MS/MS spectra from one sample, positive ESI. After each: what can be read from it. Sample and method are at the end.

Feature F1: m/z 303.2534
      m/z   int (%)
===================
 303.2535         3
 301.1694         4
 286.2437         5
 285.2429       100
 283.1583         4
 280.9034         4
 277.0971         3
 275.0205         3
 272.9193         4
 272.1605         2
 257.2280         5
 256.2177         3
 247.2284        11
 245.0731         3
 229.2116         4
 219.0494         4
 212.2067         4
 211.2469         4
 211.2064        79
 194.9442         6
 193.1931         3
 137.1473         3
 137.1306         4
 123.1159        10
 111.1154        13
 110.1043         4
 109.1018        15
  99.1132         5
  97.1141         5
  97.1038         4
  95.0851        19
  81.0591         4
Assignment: The precursor loses H2O (water) to 285.2429. C17H34O4, [M+H]+: MG 14:0 or an isomer (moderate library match). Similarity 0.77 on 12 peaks. Elutes at 6.5 min.

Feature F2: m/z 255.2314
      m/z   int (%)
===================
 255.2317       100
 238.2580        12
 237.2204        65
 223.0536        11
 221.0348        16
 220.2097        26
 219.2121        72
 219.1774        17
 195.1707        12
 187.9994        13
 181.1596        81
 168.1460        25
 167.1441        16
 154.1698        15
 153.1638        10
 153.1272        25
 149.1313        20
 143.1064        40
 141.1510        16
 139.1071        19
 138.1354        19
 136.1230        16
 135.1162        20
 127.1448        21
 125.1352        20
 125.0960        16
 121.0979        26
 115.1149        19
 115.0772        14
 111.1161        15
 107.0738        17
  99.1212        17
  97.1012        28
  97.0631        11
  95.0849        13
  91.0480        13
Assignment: Assigned ions: 237.2204 C16H29O+, 219.2121 C16H27+, 181.1596 C12H21O+, 143.1064 C8H15O2+. Ion formula C16H31O2+; adduct and structure open. Elutes at 7.1 min.
Ranked candidates for C16H30O2 [M+H]+: 5-hexadecanolide, CCCCCCCCCCCC1CCCC(=O)O1: 15% | other: 85%

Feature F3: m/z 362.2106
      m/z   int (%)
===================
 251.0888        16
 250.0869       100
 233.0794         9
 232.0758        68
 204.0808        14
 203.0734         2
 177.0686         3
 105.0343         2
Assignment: Fragments: 250.0869 C16H12NO2+, 232.0758 C16H10NO+, 204.0808 C15H10N+, 177.0686 C14H9+. Level 2: Octocrylene | C24H27NO2 | [M+H]+ | CCCCC(CC)COC(=O)C(C#N)=C(c1ccccc1)c1ccccc1. Elutes at 7.3 min.

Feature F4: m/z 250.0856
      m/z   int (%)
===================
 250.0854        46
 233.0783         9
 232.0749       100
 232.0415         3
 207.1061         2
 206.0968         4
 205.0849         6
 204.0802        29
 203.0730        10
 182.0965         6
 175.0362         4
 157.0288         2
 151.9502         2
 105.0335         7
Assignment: Fragments: 232.0749 C16H10NO+, 204.0802 C15H10N+, 105.0335 C7H5O+. Ion formula C16H12NO2+; adduct and structure open. May be an in-source fragment. Elutes at 7.3 min.

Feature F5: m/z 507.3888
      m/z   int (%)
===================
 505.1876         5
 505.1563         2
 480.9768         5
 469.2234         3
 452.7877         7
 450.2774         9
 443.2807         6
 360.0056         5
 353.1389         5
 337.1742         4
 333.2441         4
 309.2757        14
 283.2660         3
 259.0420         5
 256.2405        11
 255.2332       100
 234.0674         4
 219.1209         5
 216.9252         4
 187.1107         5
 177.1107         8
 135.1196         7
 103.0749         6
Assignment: Ion formula C27H55O8+; adduct and structure open. Another ion of the same compound would help confirm this. Elutes at 7.5 min.

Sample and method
Organism: Homo sapiens
Instrument: maXis
Sample metadata: extract: ethanol-water 1:1; clinical group: healthy; method: C18 reverse phase, ESI positive, maXis; material: facial skin swab
Title: Shiseido skin samples
Keywords: skin, beauty products
